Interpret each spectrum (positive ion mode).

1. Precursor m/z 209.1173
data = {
    209.1173: (100, "C12H17O3+ (precursor)"),
    191.1425: 5,
    191.1066: (24, "C12H15O2+ (loss of H2O)"),
    181.1220: (26, "C11H17O2+ (loss of CO)"),
    181.0862: (21, "C10H13O3+ (loss of C2H4)"),
    165.1275: (5, "C11H17O+ (loss of CO2)"),
    163.1118: (15, "C11H15O+ (loss of CH2O2)"),
    153.0908: (4, "C9H13O2+ (loss of C3H4O)"),
    153.0547: (31, "C8H9O3+ (loss of C4H8)"),
    149.1325: 5,
    149.0964: (8, "C10H13O+ (loss of C2H4O2)"),
    145.1012: (5, "C11H13+ (loss of CH2O2 + H2O)"),
    139.0755: (4, "C8H11O2+ (loss of C4H6O)"),
    139.0390: (42, "C7H7O3+ (loss of C5H10)"),
    135.1169: (9, "C10H15+ (loss of C2H2O3)"),
    135.0804: 7,
    135.0442: (5, "C8H7O2+ (loss of C4H10O)"),
    133.1011: 7,
    125.0597: (20, "C7H9O2+ (loss of C5H8O)"),
    121.1012: 11,
    121.0284: (7, "C7H5O2+ (loss of C5H12O)"),
    111.0804: (5, "C7H11O+ (loss of C5H6O2)"),
    111.0441: (30, "C6H7O2+ (loss of C6H10O)"),
    109.1012: (13, "C8H13+"),
    109.0648: (5, "C7H9O+"),
    109.0284: (8, "C6H5O2+"),
    107.0856: (14, "C8H11+"),
    107.0493: (6, "C7H7O+"),
    105.0698: (4, "C8H9+"),
    97.0649: (8, "C6H9O+"),
    95.0854: (9, "C7H11+"),
    95.0491: (18, "C6H7O+"),
    93.0700: (12, "C7H9+"),
    85.0285: (11, "C4H5O2+"),
    83.0493: (15, "C5H7O+"),
    81.0701: (8, "C6H9+")
}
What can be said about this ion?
The ion is C12H17O3+. Observed at 10.1 min.

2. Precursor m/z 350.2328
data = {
    333.2058: (100, "C20H29O4+ (loss of NH3)"),
    315.1957: (64, "C20H27O3+ (loss of H2O + NH3)"),
    297.1852: (18, "C20H25O2+ (loss of 2 H2O + NH3)"),
    287.2006: (76, "C19H27O2+ (loss of CH5NO2)"),
    273.1852: (19, "C18H25O2+ (loss of C2H7NO2)"),
    269.1909: (15, "C19H25O+ (loss of CH7NO3)"),
    259.2050: (15, "C18H27O+ (loss of C2H5NO3)"),
    227.0914: 37,
    217.1587: (24, "C15H21O+"),
    213.1635: (15, "C16H21+"),
    209.0808: (93, "C11H13O4+"),
    193.0856: (23, "C11H13O3+"),
    191.0699: (27, "C11H11O3+"),
    181.0858: (77, "C10H13O3+"),
    175.0755: (26, "C11H11O2+"),
    173.1324: (22, "C13H17+"),
    163.0757: (21, "C10H11O2+"),
    159.1168: (17, "C12H15+"),
    151.1118: (31, "C10H15O+"),
    147.1165: (18, "C11H15+"),
    145.1013: (18, "C11H13+"),
    135.1168: (16, "C10H15+"),
    135.0803: 23,
    133.1011: 22,
    123.1169: (20, "C9H15+"),
    121.1013: 22,
    119.0854: (43, "C9H11+"),
    111.0441: (78, "C6H7O2+"),
    109.1012: (38, "C8H13+"),
    107.0855: (22, "C8H11+"),
    105.0700: (19, "C8H9+"),
    99.0440: (57, "C5H7O2+"),
    95.0854: (29, "C7H11+"),
    95.0491: (34, "C6H7O+"),
    93.0700: (19, "C7H9+"),
    81.0701: (26, "C6H9+")
}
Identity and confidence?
Likely formula C20H28O4 ([M+NH4]+, ion C20H32NO4+). Observed at 10.1 min.

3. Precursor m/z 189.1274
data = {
    189.1273: (100, "C13H17O+ (precursor)"),
    171.1167: (16, "C13H15+ (loss of H2O)"),
    161.1325: (1, "C12H17+ (loss of CO)"),
    159.1169: (1, "C12H15+ (loss of CH2O)"),
    156.0934: (6, "C12H12+•"),
    147.1167: (4, "C11H15+ (loss of C2H2O)"),
    147.0803: 1,
    145.1011: (2, "C11H13+ (loss of C2H4O)"),
    143.0855: 1,
    133.1011: 2,
    119.0855: (24, "C9H11+ (loss of C4H6O)"),
    105.0698: 1,
    91.0541: 1
}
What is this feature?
The ion is C13H17O+. Observed at 10.2 min.

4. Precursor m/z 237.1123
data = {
    237.1121: (66, "C13H17O4+ (precursor)"),
    219.1016: (14, "C13H15O3+ (loss of H2O)"),
    209.1172: (100, "C12H17O3+ (loss of CO)"),
    195.1014: (18, "C11H15O3+ (loss of C2H2O)"),
    191.1065: (25, "C12H15O2+ (loss of CH2O2)"),
    181.1221: (12, "C11H17O2+ (loss of C2O2)"),
    181.0495: (73, "C9H9O4+ (loss of C4H8)"),
    177.0909: 2,
    163.1480: 4,
    163.1117: (6, "C11H15O+ (loss of C2H2O3)"),
    163.0389: (13, "C9H7O3+ (loss of C4H10O)"),
    155.0339: 3,
    153.0546: (45, "C8H9O3+ (loss of C5H8O)"),
    149.0961: 3,
    145.1011: 3,
    139.0389: (5, "C7H7O3+ (loss of C6H10O)"),
    137.0232: 3,
    135.0440: (9, "C8H7O2+"),
    129.0545: 3,
    125.0597: (13, "C7H9O2+"),
    125.0233: (8, "C6H5O3+"),
    121.1011: 3,
    111.0804: (12, "C7H11O+"),
    111.0440: (39, "C6H7O2+"),
    109.0284: (5, "C6H5O2+"),
    107.0855: 3,
    107.0491: 4,
    97.0648: 3,
    95.0855: 2,
    93.0699: 3,
    83.0856: 3,
    83.0492: (8, "C5H7O+"),
    81.0700: 2
}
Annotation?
The ion is C13H17O4+. Observed at 10.1 min.

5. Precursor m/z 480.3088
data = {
    339.2895: (100, "C21H39O3+"),
    308.2953: 3,
    265.2530: 3,
    173.1328: 3,
    168.0784: (4, "C5H15NO3P+"),
    159.1171: 4,
    157.1012: 2,
    149.1325: (4, "C11H17+"),
    149.0964: 3,
    147.1167: 3,
    145.1012: 3,
    135.1168: (8, "C10H15+"),
    133.1011: 3,
    125.0960: 3,
    123.1168: 3,
    123.0803: 3,
    121.1012: 9,
    119.0855: 4,
    111.1168: 3,
    111.0804: 3,
    109.1012: (9, "C8H13+"),
    109.0648: 2,
    107.0856: (7, "C8H11+"),
    105.0701: 3,
    99.0441: 3,
    97.1013: (7, "C7H13+"),
    97.0647: 3,
    95.0855: (14, "C7H11+"),
    93.0699: (7, "C7H9+"),
    85.0649: 3,
    83.0857: (9, "C6H11+"),
    83.0492: 2,
    81.0700: (11, "C6H9+"),
    79.0545: 3
}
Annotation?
LPE 18:1, C23H46NO7P, [M+H]+; lysophosphatidylethanolamine by its class-specific fragments. Observed at 10.2 min.

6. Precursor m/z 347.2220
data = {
    347.2213: (41, "C21H31O4+ (precursor)"),
    329.2113: (39, "C21H29O3+ (loss of H2O)"),
    315.1954: (17, "C20H27O3+ (loss of CH4O)"),
    287.2003: (21, "C19H27O2+ (loss of C2H4O2)"),
    273.1854: (10, "C18H25O2+ (loss of C3H6O2)"),
    269.1900: (100, "C19H25O+ (loss of C2H6O3)"),
    255.1744: (18, "C18H23O+ (loss of C3H8O3)"),
    241.1952: (19, "C18H25+"),
    227.1437: (10, "C16H19O+"),
    213.1631: (7, "C16H21+"),
    213.1275: (14, "C15H17O+"),
    199.1479: (7, "C15H19+"),
    199.1120: (8, "C14H15O+"),
    187.1480: (7, "C14H19+"),
    187.1116: (7, "C13H15O+"),
    185.1324: (10, "C14H17+"),
    175.1120: (7, "C12H15O+"),
    173.1325: (11, "C13H17+"),
    171.1168: (14, "C13H15+"),
    159.1168: (13, "C12H15+"),
    157.1011: (9, "C12H13+"),
    147.1167: (15, "C11H15+"),
    145.1011: (13, "C11H13+"),
    135.1168: (8, "C10H15+"),
    135.0804: 8,
    133.1012: 15,
    121.1011: 13,
    119.0854: (16, "C9H11+"),
    109.1012: (24, "C8H13+"),
    107.0856: (16, "C8H11+"),
    105.0699: (10, "C8H9+"),
    95.0855: (18, "C7H11+"),
    93.0699: (11, "C7H9+"),
    85.0649: (7, "C5H9O+"),
    83.0493: (9, "C5H7O+"),
    81.0701: (14, "C6H9+")
}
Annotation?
The ion is C21H31O4+. Observed at 10.2 min.

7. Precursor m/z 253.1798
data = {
    253.1800: (7, "C15H25O3+ (precursor)"),
    225.1482: (19, "C13H21O3+ (loss of C2H4)"),
    211.1327: (83, "C12H19O3+ (loss of C3H6)"),
    207.1378: (32, "C13H19O2+ (loss of C2H6O)"),
    197.1533: (24, "C12H21O2+ (loss of C3H4O)"),
    197.1170: (23, "C11H17O3+ (loss of C4H8)"),
    183.1377: (5, "C11H19O2+ (loss of C4H6O)"),
    179.1428: (14, "C12H19O+ (loss of C3H6O2)"),
    179.1070: (5, "C11H15O2+ (loss of C4H10O)"),
    169.0858: (71, "C9H13O3+ (loss of C6H12)"),
    167.1066: (100, "C10H15O2+ (loss of C5H10O)"),
    165.1273: (14, "C11H17O+ (loss of C4H8O2)"),
    161.1324: (6, "C12H17+ (loss of C3H8O3)"),
    151.1479: (6, "C11H19+"),
    151.0753: (53, "C9H11O2+"),
    141.0909: (21, "C8H13O2+"),
    141.0545: (10, "C7H9O3+"),
    139.0752: (18, "C8H11O2+"),
    137.1323: (15, "C10H17+"),
    137.0960: (6, "C9H13O+"),
    135.1166: (4, "C10H15+"),
    125.0960: (7, "C8H13O+"),
    123.1166: (8, "C9H15+"),
    123.0803: 20,
    121.1010: 10,
    119.0854: (5, "C9H11+"),
    111.0803: (65, "C7H11O+"),
    109.1011: (8, "C8H13+"),
    109.0647: (16, "C7H9O+"),
    107.0855: (6, "C8H11+"),
    97.0648: (31, "C6H9O+"),
    95.0855: (23, "C7H11+"),
    93.0699: (6, "C7H9+"),
    85.0648: (4, "C5H9O+"),
    83.0856: (11, "C6H11+"),
    81.0700: (9, "C6H9+")
}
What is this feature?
Likely formula C15H24O3 ([M+H]+, ion C15H25O3+). Observed at 10.0 min.

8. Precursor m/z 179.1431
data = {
    179.1429: (100, "C12H19O+ (precursor)"),
    161.1325: (34, "C12H17+ (loss of H2O)"),
    151.1118: 1,
    137.1324: (5, "C10H17+ (loss of C2H2O)"),
    137.0961: (4, "C9H13O+ (loss of C3H6)"),
    135.1167: (4, "C10H15+ (loss of C2H4O)"),
    133.1011: 4,
    123.0803: 9,
    121.1011: 43,
    119.0855: (11, "C9H11+ (loss of C3H8O)"),
    109.1012: (32, "C8H13+ (loss of C4H6O)"),
    109.0648: (13, "C7H9O+ (loss of C5H10)"),
    107.0855: (13, "C8H11+ (loss of C4H8O)"),
    105.0699: (7, "C8H9+ (loss of C4H10O)"),
    95.0855: (7, "C7H11+ (loss of C5H8O)"),
    95.0491: (10, "C6H7O+ (loss of C6H12)"),
    93.0699: (4, "C7H9+ (loss of C5H10O)"),
    91.0541: 1,
    85.0649: (9, "C5H9O+ (loss of C7H10)"),
    83.0856: (2, "C6H11+ (loss of C6H8O)"),
    81.0700: (2, "C6H9+ (loss of C6H10O)"),
    79.0544: 1
}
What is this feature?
The ion is C12H19O+. Observed at 10.0 min.

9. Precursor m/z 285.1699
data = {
    267.2090: 24,
    267.1563: 51,
    225.1481: (23, "C13H21O3+ (loss of C2H4O2)"),
    225.1272: 28,
    211.1325: (29, "C12H19O3+ (loss of C3H6O2)"),
    207.1380: (20, "C13H19O2+ (loss of C2H6O3)"),
    197.1324: 21,
    197.0806: (19, "C10H13O4+ (loss of C5H12O)"),
    183.1168: (22, "C14H15+"),
    179.1430: (64, "C12H19O+"),
    171.1165: (20, "C13H15+"),
    169.0862: (100, "C9H13O3+"),
    167.1066: (57, "C10H15O2+"),
    161.1326: (17, "C12H17+"),
    159.1167: (24, "C12H15+"),
    157.1015: (20, "C12H13+"),
    151.0752: (19, "C9H11O2+"),
    150.0631: 28,
    149.0596: (28, "C9H9O2+"),
    147.1166: (27, "C11H15+"),
    145.1010: (28, "C11H13+"),
    141.0909: (29, "C8H13O2+"),
    135.1167: (21, "C10H15+"),
    133.1011: 35,
    123.0804: 18,
    121.1012: 32,
    119.0857: (32, "C9H11+"),
    111.0803: (24, "C7H11O+"),
    109.1012: (35, "C8H13+"),
    109.0648: (41, "C7H9O+"),
    107.0855: (28, "C8H11+"),
    105.0699: (23, "C8H9+"),
    95.0855: (54, "C7H11+"),
    93.0700: (24, "C7H9+"),
    85.0649: (43, "C5H9O+"),
    81.0700: (55, "C6H9+")
}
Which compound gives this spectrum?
The ion is C15H25O5+. Observed at 10.0 min.

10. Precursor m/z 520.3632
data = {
    520.3632: (99, "C30H50NO6+ (precursor)"),
    502.3469: 10,
    485.2986: 7,
    236.1494: (30, "C10H22NO5+"),
    184.0733: 100,
    173.1322: (8, "C13H17+"),
    171.1167: (6, "C13H15+"),
    163.1114: (6, "C11H15O+"),
    159.1165: (10, "C12H15+"),
    157.1014: (8, "C12H13+"),
    149.0962: (7, "C10H13O+"),
    147.1168: (9, "C11H15+"),
    145.1012: (10, "C11H13+"),
    144.1020: (7, "C7H14NO2+"),
    137.0963: (6, "C9H13O+"),
    135.1168: (9, "C10H15+"),
    135.0804: 7,
    133.1012: 14,
    131.0853: (8, "C10H11+"),
    125.0959: (8, "C8H13O+"),
    123.1167: (7, "C9H15+"),
    123.0805: 6,
    121.1012: 10,
    119.0855: (12, "C9H11+"),
    111.0805: (6, "C7H11O+"),
    109.1013: (11, "C8H13+"),
    109.0647: (6, "C7H9O+"),
    107.0856: (14, "C8H11+"),
    105.0697: (9, "C8H9+"),
    104.1070: 51,
    95.0856: (17, "C7H11+"),
    95.0492: (8, "C6H7O+"),
    93.0699: (10, "C7H9+"),
    91.0542: (6, "C7H7+"),
    86.0965: 17,
    81.0701: (12, "C6H9+")
}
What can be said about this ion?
[M+H]+ of LDGTS 20:5, C30H49NO6 (rule-based lipid annotation). Double-bond position and branching are not determined. Observed at 10.1 min.

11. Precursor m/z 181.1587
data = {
    181.1586: (100, "C12H21O+ (precursor)"),
    163.1481: (1, "C12H19+ (loss of H2O)"),
    163.1117: 1,
    139.1119: 1,
    137.1324: (1, "C10H17+ (loss of C2H4O)"),
    135.1167: (1, "C10H15+ (loss of C2H6O)"),
    125.0961: (10, "C8H13O+ (loss of C4H8)"),
    125.0600: 1,
    123.1168: (1, "C9H15+ (loss of C3H6O)"),
    121.1012: 3,
    111.1168: (1, "C8H15+ (loss of C4H6O)"),
    111.0804: (11, "C7H11O+ (loss of C5H10)"),
    109.1011: (1, "C8H13+ (loss of C4H8O)"),
    107.0855: (5, "C8H11+ (loss of C4H10O)"),
    99.0804: (1, "C6H11O+ (loss of C6H10)"),
    97.1012: (2, "C7H13+ (loss of C5H8O)"),
    97.0648: (14, "C6H9O+ (loss of C6H12)"),
    95.0855: (3, "C7H11+ (loss of C5H10O)"),
    95.0492: 1,
    93.0699: (6, "C7H9+ (loss of C5H12O)"),
    91.0542: (1, "C7H7+ (loss of C5H14O)"),
    85.0649: 1,
    83.0856: (1, "C6H11+ (loss of C6H10O)"),
    83.0493: (4, "C5H7O+ (loss of C7H14)"),
    81.0700: (4, "C6H9+"),
    79.0544: (2, "C6H7+")
}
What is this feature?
The ion is C12H21O+. Observed at 10.1 min.

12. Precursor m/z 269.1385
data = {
    251.2007: 29,
    237.1120: (23, "C13H17O4+ (loss of CH4O)"),
    233.1905: 5,
    215.1799: 6,
    213.1120: (100, "C11H17O4+ (loss of C3H4O)"),
    209.1169: (51, "C12H17O3+ (loss of C2H4O2)"),
    181.0858: (57, "C10H13O3+ (loss of C4H8O2)"),
    167.1427: (5, "C11H19O+"),
    159.1169: (7, "C12H15+"),
    157.0496: (17, "C7H9O4+"),
    153.0909: (14, "C9H13O2+"),
    153.0548: (6, "C8H9O3+"),
    149.1324: (6, "C11H17+"),
    147.1169: (8, "C11H15+"),
    145.1010: (6, "C11H13+"),
    141.0909: (19, "C8H13O2+"),
    135.1168: (10, "C10H15+"),
    133.1013: 7,
    131.0855: (5, "C10H11+"),
    125.0961: (6, "C8H13O+"),
    125.0233: (24, "C6H5O3+"),
    123.1168: (9, "C9H15+"),
    121.1012: 12,
    119.0854: (7, "C9H11+"),
    111.0441: (6, "C6H7O2+"),
    109.1011: (20, "C8H13+"),
    107.0855: (11, "C8H11+"),
    99.0804: (5, "C6H11O+"),
    97.1013: (4, "C7H13+"),
    97.0648: (11, "C6H9O+"),
    95.0855: (25, "C7H11+"),
    93.0698: (7, "C7H9+"),
    85.0649: (5, "C5H9O+"),
    83.0857: (6, "C6H11+"),
    81.0700: (19, "C6H9+"),
    79.0545: (5, "C6H7+")
}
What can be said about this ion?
Likely formula C14H20O5 ([M+H]+, ion C14H21O5+). Observed at 10.1 min.

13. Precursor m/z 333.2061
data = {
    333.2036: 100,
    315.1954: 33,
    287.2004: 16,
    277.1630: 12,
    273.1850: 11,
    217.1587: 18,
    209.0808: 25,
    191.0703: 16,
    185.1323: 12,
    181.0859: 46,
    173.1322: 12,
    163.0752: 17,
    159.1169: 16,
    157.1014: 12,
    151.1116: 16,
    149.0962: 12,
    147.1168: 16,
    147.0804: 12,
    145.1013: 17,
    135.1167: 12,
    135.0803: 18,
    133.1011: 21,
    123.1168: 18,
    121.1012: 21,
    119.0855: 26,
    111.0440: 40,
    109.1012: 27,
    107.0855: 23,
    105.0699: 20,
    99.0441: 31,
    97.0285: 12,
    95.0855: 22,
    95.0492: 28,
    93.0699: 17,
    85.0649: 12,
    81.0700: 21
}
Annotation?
No annotation. Observed at 10.1 min.

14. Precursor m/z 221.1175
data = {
    221.1174: (100, "C13H17O3+ (precursor)"),
    203.1788: 1,
    203.1427: 2,
    203.1070: (2, "C13H15O2+ (loss of H2O)"),
    193.1223: (27, "C12H17O2+ (loss of CO)"),
    179.1067: (5, "C11H15O2+ (loss of C2H2O)"),
    175.1478: 2,
    175.1118: (8, "C12H15O+ (loss of CH2O2)"),
    165.0910: (4, "C10H13O2+ (loss of C3H4O)"),
    165.0547: (40, "C9H9O3+ (loss of C4H8)"),
    163.0755: (2, "C10H11O2+ (loss of C3H6O)"),
    161.1326: 1,
    161.0961: (9, "C11H13O+ (loss of C2H4O2)"),
    151.1118: (9, "C10H15O+ (loss of C3H2O2)"),
    151.0755: (3, "C9H11O2+ (loss of C4H6O)"),
    147.1168: (3, "C11H15+ (loss of C2H2O3)"),
    147.0804: 1,
    137.0958: (2, "C9H13O+ (loss of C4H4O2)"),
    137.0597: (42, "C8H9O2+ (loss of C5H8O)"),
    135.0807: 1,
    133.1011: 6,
    129.0551: 1,
    125.0597: (8, "C7H9O2+ (loss of C6H8O)"),
    123.0807: 1,
    121.1012: 2,
    119.0856: (3, "C9H11+"),
    111.0441: (3, "C6H7O2+"),
    109.1012: (2, "C8H13+"),
    109.0647: (2, "C7H9O+"),
    107.0857: (2, "C8H11+"),
    105.0700: (3, "C8H9+"),
    95.0856: (3, "C7H11+"),
    95.0492: (3, "C6H7O+"),
    93.0698: 2,
    83.0858: (2, "C6H11+"),
    81.0701: (3, "C6H9+")
}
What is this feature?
The ion is C13H17O3+. Observed at 10.2 min.

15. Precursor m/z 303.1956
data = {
    303.1953: (50, "C19H27O3+ (precursor)"),
    285.2211: 16,
    285.1850: (8, "C19H25O2+ (loss of H2O)"),
    271.1692: (14, "C18H23O2+ (loss of CH4O)"),
    245.1537: (11, "C16H21O2+ (loss of C3H6O)"),
    213.1273: (100, "C15H17O+ (loss of C4H10O2)"),
    209.1167: (8, "C12H17O3+ (loss of C7H10)"),
    195.1014: (65, "C11H15O3+"),
    193.1222: (25, "C12H17O2+"),
    187.1118: (16, "C13H15O+"),
    179.1065: (19, "C11H15O2+"),
    177.1272: (8, "C12H17O+"),
    173.1324: (9, "C13H17+"),
    165.0910: (21, "C10H13O2+"),
    161.1324: (8, "C12H17+"),
    159.1167: (9, "C12H15+"),
    151.1117: (87, "C10H15O+"),
    147.1167: (10, "C11H15+"),
    145.1011: (9, "C11H13+"),
    137.0960: (9, "C9H13O+"),
    135.1167: (8, "C10H15+"),
    135.0803: 20,
    133.1011: 12,
    123.1167: (12, "C9H15+"),
    123.0439: (10, "C7H7O2+"),
    121.1011: 12,
    121.0648: (9, "C8H9O+"),
    119.0855: (22, "C9H11+"),
    109.1012: (16, "C8H13+"),
    109.0647: (13, "C7H9O+"),
    107.0855: (15, "C8H11+"),
    105.0699: (9, "C8H9+"),
    99.0440: (19, "C5H7O2+"),
    95.0855: (14, "C7H11+"),
    93.0699: (8, "C7H9+"),
    81.0700: (17, "C6H9+")
}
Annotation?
The ion is C19H27O3+. Observed at 10.1 min.

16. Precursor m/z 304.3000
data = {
    304.2997: (100, "C21H38N+ (precursor)"),
    286.2238: 1,
    258.1933: 1,
    212.2371: (25, "C14H30N+ (loss of C7H8)"),
    91.0542: (44, "C7H7+")
}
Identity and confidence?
Benzododecinium, CCCCCCCCCCCC[N+](C)(C)Cc1ccccc1 or a close isomer (C21H38N, [M]+). Likely class: Benzene and substituted derivatives. Observed at 10.1 min.
Candidates for C21H38N [M]+, with the chance of each: Benzododecinium, CCCCCCCCCCCC[N+](C)(C)Cc1ccccc1: 0.97 | other: 0.03

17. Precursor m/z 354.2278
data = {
    337.2370: 3,
    337.1994: 2,
    336.1984: 2,
    319.2268: 5,
    301.2151: 6,
    291.1956: (100, "C18H27O3+ (loss of CH5NO2)"),
    263.2004: (5, "C17H27O2+ (loss of C2H5NO3)"),
    235.1328: (25, "C14H19O3+"),
    233.1900: (24, "C16H25O+"),
    193.0856: 3,
    187.1480: 2,
    183.1015: 3,
    177.1274: (11, "C12H17O+"),
    173.1318: 2,
    165.1274: 2,
    159.1167: (4, "C12H15+"),
    149.1322: 2,
    149.0963: 3,
    147.1168: 3,
    145.1007: 3,
    135.1165: 3,
    135.0806: 4,
    133.1008: 4,
    125.0961: 2,
    123.1168: 3,
    121.1011: 4,
    119.0854: (5, "C9H11+"),
    111.0806: 2,
    109.1012: (6, "C8H13+"),
    109.0649: 3,
    107.0855: (5, "C8H11+"),
    105.0698: 3,
    95.0856: (6, "C7H11+"),
    93.0700: (4, "C7H9+"),
    85.0649: 2,
    81.0700: (5, "C6H9+")
}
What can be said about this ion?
Likely formula C19H28O5 ([M+NH4]+, ion C19H32NO5+). Observed at 10.1 min.

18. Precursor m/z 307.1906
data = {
    307.1904: (33, "C18H27O4+ (precursor)"),
    289.2163: 4,
    289.1801: 3,
    275.1641: (100, "C17H23O3+ (loss of CH4O)"),
    247.1692: (19, "C16H23O2+ (loss of C2H4O2)"),
    219.1744: (7, "C15H23O+ (loss of C3H4O3)"),
    165.1274: (12, "C11H17O+"),
    163.1116: 2,
    159.1167: 2,
    145.1011: 2,
    123.1168: 2,
    121.1011: 3,
    119.0853: 2,
    109.1012: 3,
    109.0647: 3,
    107.0855: 3,
    95.0855: (5, "C7H11+"),
    93.0699: 2,
    85.0649: 3,
    81.0700: 3
}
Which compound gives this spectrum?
The ion is C18H27O4+. Observed at 10.1 min.

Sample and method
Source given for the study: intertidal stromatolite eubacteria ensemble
Acquired on: Q Exactive
Extract: methanol (100%)
Setting: stromatolite barrage pool
Site: S5
Material: pool water (dissolved organic matter)
Method: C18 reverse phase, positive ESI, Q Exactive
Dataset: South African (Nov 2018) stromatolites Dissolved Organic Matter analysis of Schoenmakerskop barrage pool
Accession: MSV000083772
